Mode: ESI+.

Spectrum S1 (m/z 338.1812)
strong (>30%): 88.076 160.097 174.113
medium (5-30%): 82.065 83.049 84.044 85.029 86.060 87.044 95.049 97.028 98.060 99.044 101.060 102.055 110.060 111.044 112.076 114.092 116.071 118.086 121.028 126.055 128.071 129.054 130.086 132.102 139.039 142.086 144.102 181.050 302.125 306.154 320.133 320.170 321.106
Composition C14H28NO8+; not identified further. RT = 0.9 min.
Peak formulas, by exact mass: m/z 82.065 C5H8N+; m/z 83.049 C5H7O+; m/z 84.044 C4H6NO+; m/z 85.029 C4H5O2+; m/z 86.060 C4H8NO+; m/z 87.044 C4H7O2+; m/z 88.076 C4H10NO+; m/z 95.049 C6H7O+; m/z 97.028 C5H5O2+; m/z 98.060 C5H8NO+; m/z 99.044 C5H7O2+; m/z 101.060 C5H9O2+; m/z 102.055 C4H8NO2+; m/z 110.060 C6H8NO+; m/z 111.044 C6H7O2+; m/z 112.076 C6H10NO+; m/z 114.092 C6H12NO+; m/z 116.071 C5H10NO2+; m/z 118.086 C5H12NO2+; m/z 121.028 C7H5O2+; m/z 126.055 C6H8NO2+; m/z 128.071 C6H10NO2+; m/z 129.054 C6H9O3+; m/z 130.086 C6H12NO2+; m/z 132.102 C6H14NO2+; m/z 139.039 C7H7O3+ (C7H21NO5 lost); m/z 142.086 C7H12NO2+ (C7H16O6 lost); m/z 144.102 C7H14NO2+ (C7H14O6 lost); m/z 160.097 C7H14NO3+ (C7H14O5 lost); m/z 174.113 C8H16NO3+ (C6H12O5 lost); m/z 181.050 C9H9O4+ (C5H19NO4 lost); m/z 320.170 C14H26NO7+ (H2O lost)

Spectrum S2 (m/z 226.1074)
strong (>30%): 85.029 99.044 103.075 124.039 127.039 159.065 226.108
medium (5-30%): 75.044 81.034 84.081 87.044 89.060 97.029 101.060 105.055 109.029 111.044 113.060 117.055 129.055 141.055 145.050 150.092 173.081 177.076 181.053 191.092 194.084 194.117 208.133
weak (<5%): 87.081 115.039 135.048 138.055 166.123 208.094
Level 4: C11H15NO4 | [M+H]+. RT = 1.0 min.
Peak formulas, by exact mass: m/z 75.044 C3H7O2+ (C8H9NO2 lost); m/z 81.034 C5H5O+ (C6H11NO3 lost); m/z 84.081 C5H10N+ (C6H6O4 lost); m/z 85.029 C4H5O2+ (C7H11NO2 lost); m/z 87.044 C4H7O2+ (C7H9NO2 lost); m/z 87.081 C5H11O+ (C6H5NO3 lost); m/z 89.060 C4H9O2+ (C7H7NO2 lost); m/z 97.029 C5H5O2+ (C6H11NO2 lost); m/z 99.044 C5H7O2+ (C6H9NO2 lost); m/z 101.060 C5H9O2+ (C6H7NO2 lost); m/z 103.075 C5H11O2+ (C6H5NO2 lost); m/z 105.055 C4H9O3+ (C7H7NO lost); m/z 109.029 C6H5O2+ (C5H11NO2 lost); m/z 111.044 C6H7O2+ (C5H9NO2 lost); m/z 113.060 C6H9O2+ (C5H7NO2 lost); m/z 115.039 C5H7O3+ (C6H9NO lost); m/z 117.055 C5H9O3+ (C6H7NO lost); m/z 124.039 C6H6NO2+ (C5H10O2 lost); m/z 127.039 C6H7O3+ (C5H9NO lost); m/z 129.055 C6H9O3+ (C5H7NO lost); m/z 138.055 C7H8NO2+ (C4H8O2 lost); m/z 141.055 C7H9O3+ (C4H7NO lost); m/z 145.050 C6H9O4+ (C5H7N lost); m/z 150.092 C9H12NO+ (C2H4O3 lost); m/z 159.065 C7H11O4+ (C4H5N lost); m/z 173.081 C8H13O4+ (C3H3N lost); m/z 226.108 precursor

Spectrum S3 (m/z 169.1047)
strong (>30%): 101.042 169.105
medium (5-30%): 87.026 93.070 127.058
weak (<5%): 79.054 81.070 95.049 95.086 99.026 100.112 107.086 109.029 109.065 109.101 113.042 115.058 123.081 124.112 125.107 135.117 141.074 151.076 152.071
Composition C10H17S+; not identified further. RT = 1.0 min.
Peak formulas, by exact mass: m/z 79.054 C6H7+ (C4H10S lost); m/z 81.070 C6H9+ (C4H8S lost); m/z 87.026 C4H7S+ (C6H10 lost); m/z 93.070 C7H9+ (C3H8S lost); m/z 95.086 C7H11+ (C3H6S lost); m/z 101.042 C5H9S+ (C5H8 lost); m/z 107.086 C8H11+ (C2H6S lost); m/z 113.042 C6H9S+ (C4H8 lost); m/z 115.058 C6H11S+ (C4H6 lost); m/z 127.058 C7H11S+ (C3H6 lost); m/z 135.117 C10H15+ (H2S lost); m/z 169.105 precursor

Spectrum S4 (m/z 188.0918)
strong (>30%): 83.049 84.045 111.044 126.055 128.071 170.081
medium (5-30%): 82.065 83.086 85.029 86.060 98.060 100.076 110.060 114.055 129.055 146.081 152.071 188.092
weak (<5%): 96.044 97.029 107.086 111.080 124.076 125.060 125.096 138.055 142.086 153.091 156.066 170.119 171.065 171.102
Composition C8H14NO4+; not identified further. Likely class: Organooxygen compounds. RT = 0.9 min.
Peak formulas, by exact mass: m/z 82.065 C5H8N+ (C3H6O4 lost); m/z 83.049 C5H7O+ (C3H7NO3 lost); m/z 83.086 C6H11+ (C2H3NO4 lost); m/z 84.045 C4H6NO+ (C4H8O3 lost); m/z 85.029 C4H5O2+ (C4H9NO2 lost); m/z 86.060 C4H8NO+ (C4H6O3 lost); m/z 98.060 C5H8NO+ (C3H6O3 lost); m/z 100.076 C5H10NO+ (C3H4O3 lost); m/z 110.060 C6H8NO+ (C2H6O3 lost); m/z 111.044 C6H7O2+ (C2H7NO2 lost); m/z 114.055 C5H8NO2+ (C3H6O2 lost); m/z 126.055 C6H8NO2+ (C2H6O2 lost); m/z 128.071 C6H10NO2+ (C2H4O2 lost); m/z 129.055 C6H9O3+ (C2H5NO lost); m/z 142.086 C7H12NO2+ (CH2O2 lost); m/z 146.081 C6H12NO3+ (C2H2O lost); m/z 152.071 C8H10NO2+ (2 H2O lost); m/z 156.066 C7H10NO3+ (CH4O lost); m/z 170.081 C8H12NO3+ (H2O lost); m/z 188.092 precursor

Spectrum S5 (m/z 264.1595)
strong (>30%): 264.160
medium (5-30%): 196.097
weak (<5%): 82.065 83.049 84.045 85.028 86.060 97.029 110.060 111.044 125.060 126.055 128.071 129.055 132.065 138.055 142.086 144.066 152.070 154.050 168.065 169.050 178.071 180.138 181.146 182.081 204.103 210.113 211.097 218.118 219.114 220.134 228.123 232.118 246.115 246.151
Tentative composition C15H22NO3+. RT = 0.8 min.
Peak formulas, by exact mass: m/z 82.065 C5H8N+ (C10H14O3 lost); m/z 83.049 C5H7O+ (C10H15NO2 lost); m/z 84.045 C4H6NO+ (C11H16O2 lost); m/z 85.028 C4H5O2+ (C11H17NO lost); m/z 86.060 C4H8NO+ (C11H14O2 lost); m/z 97.029 C5H5O2+ (C10H17NO lost); m/z 110.060 C6H8NO+ (C9H14O2 lost); m/z 111.044 C6H7O2+ (C9H15NO lost); m/z 125.060 C7H9O2+ (C8H13NO lost); m/z 126.055 C6H8NO2+ (C9H14O lost); m/z 128.071 C6H10NO2+ (C9H12O lost); m/z 129.055 C6H9O3+ (C9H13N lost); m/z 132.065 C5H10NO3+ (C10H12 lost); m/z 138.055 C7H8NO2+ (C8H14O lost); m/z 142.086 C7H12NO2+ (C8H10O lost); m/z 144.066 C6H10NO3+ (C9H12 lost); m/z 152.070 C8H10NO2+ (C7H12O lost); m/z 154.050 C7H8NO3+ (C8H14 lost); m/z 168.065 C8H10NO3+ (C7H12 lost); m/z 180.138 C11H18NO+ (C4H4O2 lost); m/z 182.081 C9H12NO3+ (C6H10 lost); m/z 196.097 C10H14NO3+ (C5H8 lost); m/z 204.103 C12H14NO2+ (C3H8O lost); m/z 210.113 C11H16NO3+ (C4H6 lost); m/z 218.118 C13H16NO2+ (C2H6O lost); m/z 220.134 C13H18NO2+ (C2H4O lost); m/z 264.160 precursor

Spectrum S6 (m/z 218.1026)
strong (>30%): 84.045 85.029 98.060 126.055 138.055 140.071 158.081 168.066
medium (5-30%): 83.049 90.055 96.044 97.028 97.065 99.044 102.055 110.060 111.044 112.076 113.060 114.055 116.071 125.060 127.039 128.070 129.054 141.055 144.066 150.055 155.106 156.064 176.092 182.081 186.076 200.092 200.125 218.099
Composition C9H16NO5+; not identified further. RT = 1.0 min.
Peak formulas, by exact mass: m/z 83.049 C5H7O+ (C4H9NO4 lost); m/z 84.045 C4H6NO+ (C5H10O4 lost); m/z 85.029 C4H5O2+ (C5H11NO3 lost); m/z 90.055 C3H8NO2+ (C6H8O3 lost); m/z 96.044 C5H6NO+ (C4H10O4 lost); m/z 97.028 C5H5O2+ (C4H11NO3 lost); m/z 97.065 C6H9O+ (C3H7NO4 lost); m/z 98.060 C5H8NO+ (C4H8O4 lost); m/z 99.044 C5H7O2+ (C4H9NO3 lost); m/z 102.055 C4H8NO2+ (C5H8O3 lost); m/z 110.060 C6H8NO+ (C3H8O4 lost); m/z 111.044 C6H7O2+ (C3H9NO3 lost); m/z 112.076 C6H10NO+ (C3H6O4 lost); m/z 113.060 C6H9O2+ (C3H7NO3 lost); m/z 114.055 C5H8NO2+ (C4H8O3 lost); m/z 116.071 C5H10NO2+ (C4H6O3 lost); m/z 125.060 C7H9O2+ (C2H7NO3 lost); m/z 126.055 C6H8NO2+ (C3H8O3 lost); m/z 127.039 C6H7O3+ (C3H9NO2 lost); m/z 128.070 C6H10NO2+ (C3H6O3 lost); m/z 129.054 C6H9O3+ (C3H7NO2 lost); m/z 138.055 C7H8NO2+ (C2H8O3 lost); m/z 140.071 C7H10NO2+ (C2H6O3 lost); m/z 141.055 C7H9O3+ (C2H7NO2 lost); m/z 144.066 C6H10NO3+ (C3H6O2 lost); m/z 150.055 C8H8NO2+ (CH8O3 lost); m/z 158.081 C7H12NO3+ (C2H4O2 lost); m/z 168.066 C8H10NO3+ (CH6O2 lost); m/z 176.092 C7H14NO4+ (C2H2O lost); m/z 182.081 C9H12NO3+ (2 H2O lost); m/z 186.076 C8H12NO4+ (CH4O lost); m/z 200.092 C9H14NO4+ (H2O lost)

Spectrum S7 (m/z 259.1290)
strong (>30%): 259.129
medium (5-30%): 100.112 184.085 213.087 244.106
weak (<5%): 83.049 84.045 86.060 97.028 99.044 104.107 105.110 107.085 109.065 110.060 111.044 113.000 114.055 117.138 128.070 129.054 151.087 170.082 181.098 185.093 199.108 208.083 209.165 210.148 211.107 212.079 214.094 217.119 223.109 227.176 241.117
Likely formula C11H18N2O5 ([M+H]+, ion C11H19N2O5+). RT = 0.8 min.
Ranked candidates for C11H18N2O5 [M+H]+: COC1=C(NC=C(O)CO)CC(O)(CO)CC1=N (in silico) 0.07; aplysiapalythine C, CN=C1CC(O)(CO)CC(NCC(=O)O)=C1OC 0.04; none of these 0.89
Peak formulas, by exact mass: m/z 83.049 C5H7O+ (C6H12N2O4 lost); m/z 86.060 C4H8NO+ (C7H11NO4 lost); m/z 100.112 C6H14N+ (C5H5NO5 lost); m/z 104.107 C5H14NO+ (C6H5NO4 lost); m/z 110.060 C6H8NO+ (C5H11NO4 lost); m/z 111.044 C6H7O2+ (C5H12N2O3 lost); m/z 151.087 C8H11N2O+ (C3H8O4 lost); m/z 170.082 C8H12NO3+ (C3H7NO2 lost); m/z 184.085 C8H12N2O3+•; m/z 185.093 C8H13N2O3+ (C3H6O2 lost); m/z 199.108 C9H15N2O3+ (C2H4O2 lost); m/z 211.107 C10H15N2O3+ (CH4O2 lost); m/z 212.079 C9H12N2O4+•; m/z 213.087 C9H13N2O4+ (C2H6O lost); m/z 223.109 C11H15N2O3+ (2 H2O lost); m/z 244.106 C10H16N2O5+•; m/z 259.129 precursor

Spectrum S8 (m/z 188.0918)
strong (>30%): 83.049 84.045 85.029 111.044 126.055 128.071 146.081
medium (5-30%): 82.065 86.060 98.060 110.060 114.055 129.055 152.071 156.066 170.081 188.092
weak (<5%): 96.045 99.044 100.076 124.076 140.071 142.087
Composition C8H14NO4+; not identified further. Likely class: Organooxygen compounds. RT = 1.0 min.
Peak formulas, by exact mass: m/z 82.065 C5H8N+ (C3H6O4 lost); m/z 83.049 C5H7O+ (C3H7NO3 lost); m/z 84.045 C4H6NO+ (C4H8O3 lost); m/z 85.029 C4H5O2+ (C4H9NO2 lost); m/z 86.060 C4H8NO+ (C4H6O3 lost); m/z 98.060 C5H8NO+ (C3H6O3 lost); m/z 100.076 C5H10NO+ (C3H4O3 lost); m/z 110.060 C6H8NO+ (C2H6O3 lost); m/z 111.044 C6H7O2+ (C2H7NO2 lost); m/z 114.055 C5H8NO2+ (C3H6O2 lost); m/z 126.055 C6H8NO2+ (C2H6O2 lost); m/z 128.071 C6H10NO2+ (C2H4O2 lost); m/z 129.055 C6H9O3+ (C2H5NO lost); m/z 140.071 C7H10NO2+ (CH4O2 lost); m/z 146.081 C6H12NO3+ (C2H2O lost); m/z 152.071 C8H10NO2+ (2 H2O lost); m/z 156.066 C7H10NO3+ (CH4O lost); m/z 170.081 C8H12NO3+ (H2O lost); m/z 188.092 precursor

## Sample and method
Source given for the study: Ocean Environmental Samples
Mass spectrometer: Q Exactive
Method: Q Exactive
Dataset: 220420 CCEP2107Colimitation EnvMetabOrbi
Tags: Ocean
